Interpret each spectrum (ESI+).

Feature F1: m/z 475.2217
strong (>30%): 171.0755 [C7H11N2O3+] 229.1537 [C11H21N2O3+]
medium (5-30%): 70.0663 183.1497 [C10H19N2O+] 219.0806 230.1568
weak (<5%): 120.0822 154.0502 [C7H8NO3+] 172.0807 231.1621
What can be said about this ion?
The ion is C20H35N4O7S+. It comes off at 2.9 min.

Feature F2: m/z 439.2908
strong (>30%): 211.1432 [C11H19N2O2+] 229.1532 [C11H21N2O3+] 326.2068 [C16H28N3O4+ (C6H11NO lost)]
medium (5-30%): 70.0659 [C4H8N+] 86.0966 [C5H12N+] 98.0594 [C5H8NO+] 120.0807 [C8H10N+] 126.0546 [C6H8NO2+] 167.1163 [C9H15N2O+] 183.1478 [C10H19N2O+] 184.1523 212.1472 230.1582 327.2085
weak (<5%): 167.1525 180.0776 192.1160 195.1120 197.1258 235.1138 272.1008 289.0092
Best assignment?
Ion C22H39N4O5+, likely [M+H]+ of C22H38N4O5; structure open. Likely class: Polypeptides. It comes off at 2.9 min.
Ranked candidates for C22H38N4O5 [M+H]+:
0.09 CC(C)CC(N)C(=O)N1CCCC1C(=O)N1CCCC1C(=O)NC(CC(C)C)C(=O)O
0.07 CCC(C)C(N)C(=O)N1CCCC1C(=O)N1CCCC1C(=O)NC(CC(C)C)C(=O)O (in silico)
0.04 CCC(C)C(NC(=O)C1CCCN1C(=O)C1CCCN1C(=O)C(N)CC(C)C)C(=O)O (in silico)
0.04 CCC(C)C(N)C(=O)N1CCCC1C(=O)N1CCCC1C(=O)NC(C(=O)O)C(C)CC (in silico)
0.76 none of these

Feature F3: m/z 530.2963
strong (>30%): 127.0859 [C6H11N2O+] 155.0812 [C7H11N2O2+] 229.1534 [C11H21N2O3+] 286.1761 [C13H24N3O4+] 383.2281 [C18H31N4O5+ (C9H9NO lost)]
medium (5-30%): 70.0663 120.0803 [C8H10N+] 121.0841 215.1370 217.1330 [C13H17N2O+] 230.1585 240.1717 245.1292 [C14H17N2O2+] 252.1345 270.1477 [C17H20NO2+] 302.1474 [C16H20N3O3+] 384.2305 393.2127 530.2975 [precursor]
weak (<5%): 137.0720 141.1058 247.1081 [C13H15N2O3+]
Annotation?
Ion C27H40N5O6+, likely [M+H]+ of C27H39N5O6; structure open. Likely class: Polypeptides. It comes off at 2.9 min.
Ranked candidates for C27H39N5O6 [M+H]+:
0.30 CCC(C)C(NC(=O)C1CCCN1C(=O)CNC(=O)C1CCCN1C(=O)C(N)Cc1ccccc1)C(=O)O
0.07 CC(C)CC(NC(=O)C1CCCN1C(=O)CNC(=O)C1CCCN1C(=O)C(N)Cc1ccccc1)C(=O)O (in silico)
0.63 none of these

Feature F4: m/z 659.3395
strong (>30%): 169.0964 [C8H13N2O2+] 227.1015 344.1805 [C15H26N3O6+] 659.3397 [precursor]
medium (5-30%): 70.0667 120.0801 [C8H10N+] 141.1024 [C7H13N2O+] 199.1068 [C9H15N2O3+] 217.1328 [C13H17N2O+] 229.1167 [C10H17N2O4+] 245.1267 [C14H17N2O2+] 247.1272 [C10H19N2O5+] 316.1642 [C17H22N3O3+] 345.1846 491.2495 588.3063 657.3207
weak (<5%): 228.1035 298.1541 [C17H20N3O2+] 326.1698 [C15H24N3O5+] 413.2180 492.2544
Which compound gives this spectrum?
Ion C32H47N6O9+, likely [M+H]+ of C32H46N6O9; structure open. Likely class: Carboxylic acids and derivatives. It comes off at 3.1 min.
Ranked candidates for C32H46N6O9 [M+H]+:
0.23 CC(N)C(=O)N1CCCC1C(=O)NC(Cc1ccccc1)C(=O)N1CCCC1C(=O)NC(CCC(=O)O)C(=O)NC(C(=O)O)C(C)C (in silico)
0.77 none of these

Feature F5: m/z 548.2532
strong (>30%): 155.0809 [C7H11N2O2+] 247.1103
medium (5-30%): 70.0660 [C4H8N+] 120.0812 [C8H10N+] 127.0862 [C6H11N2O+] 248.1145 284.1412 302.1506
weak (<5%): 86.0972 121.0828 156.0814 169.1325 204.0181 217.1347 229.1559 249.1087 256.1485 274.1533 394.1776 399.1962 546.2475 548.2513
Which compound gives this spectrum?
Ion C26H38N5O6S+, likely [M+H]+ of C26H37N5O6S; structure open. Likely class: Polypeptides. It comes off at 3.2 min.
Ranked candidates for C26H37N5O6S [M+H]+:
0.22 CSCCC(NC(=O)C1CCCN1C(=O)C(Cc1ccccc1)NC(=O)C1CCCN1C(=O)CN)C(=O)O (in silico)
0.78 none of these

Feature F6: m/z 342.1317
strong (>30%): 238.0853 [C15H12NO2+ (C4H8O3 lost)] 282.0754 [C16H12NO4+ (C3H8O lost)] 296.0913 [C17H14NO4+ (C2H6O lost)] 310.1077 [C18H16NO4+ (CH4O lost)]
medium (5-30%): 210.0546 [C13H8NO2+ (C6H12O3 lost)] 210.0780 211.0862 212.0918 236.0689 [C15H10NO2+ (C4H10O3 lost)] 239.0904 254.0935 268.0609 [C15H10NO4+ (C4H10O lost)] 283.0806 297.0950 311.1100
weak (<5%): 84.0811 [C5H10N+] 110.0698 160.9926 176.0850 200.0712 [C12H10NO2+ (C7H10O3 lost)] 209.0731 240.0570
Identity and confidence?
The ion is C19H20NO5+. It comes off at 3.3 min.

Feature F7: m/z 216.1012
strong (>30%): 198.0900 [C13H12NO+ (H2O lost)]
medium (5-30%): 114.9489 131.9505 132.9572 142.9518 144.0435 [C9H6NO+ (C4H8O lost)] 145.0506 146.0590 [C9H8NO+ (C4H6O lost)] 154.0684 158.0586 [C10H8NO+ (C3H6O lost)] 159.0674 [C10H9NO+•] 162.0541 [C9H8NO2+ (C4H6 lost)] 170.0597 [C11H8NO+ (C2H6O lost)] 171.0678 [C11H9NO+•] 172.0759 [C11H10NO+ (C2H4O lost)] 182.0957 183.0662 [C12H9NO+•] 184.0746 [C12H10NO+ (CH4O lost)] 199.0935 216.1014 [precursor]
weak (<5%): 167.0751 186.0899 [C12H12NO+ (CH2O lost)]
Annotation?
Ion C13H14NO2+, likely [M+H]+ of C13H13NO2; structure open. It comes off at 3.7 min.

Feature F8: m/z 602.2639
strong (>30%): 217.1323 [C13H17N2O+] 245.1276 [C14H17N2O2+] 340.1316 [C15H22N3O4S+]
medium (5-30%): 70.0661 116.0710 [C5H10NO2+] 167.0803 [C8H11N2O2+] 218.1360 246.1330 257.0952 263.1375 [C14H19N2O3+] 312.1353 341.1349 360.1915 459.2072
weak (<5%): 120.0807 215.0852 229.1529 [C11H21N2O3+] 243.0796 264.1404 361.1968 460.2090 487.1997 [C24H31N4O5S+ (C5H9NO2 lost)]
Annotation?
Ion C29H40N5O7S+, likely [M+H]+ of C29H39N5O7S; structure open. It comes off at 3.7 min.
Ranked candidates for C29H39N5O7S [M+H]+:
0.22 CSCCC(NC(=O)C1CCC(=O)N1)C(=O)N1CCCC1C(=O)NC(Cc1ccccc1)C(=O)N1CCCC1C(=O)O (in silico)
0.78 none of these

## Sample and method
Source: Pseudomonas aeruginosa
MS platform: impact
Study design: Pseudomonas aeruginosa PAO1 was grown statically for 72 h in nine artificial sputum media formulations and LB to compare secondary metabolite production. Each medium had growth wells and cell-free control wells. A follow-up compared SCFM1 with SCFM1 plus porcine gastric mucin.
Setting: static 24-well plate, 37 C
Time: 72 h
Medium: LB
Strain: PAO1
Dataset: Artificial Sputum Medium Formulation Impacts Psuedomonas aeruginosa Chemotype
Keywords: artificial sputum medium, ASM, Biofilm
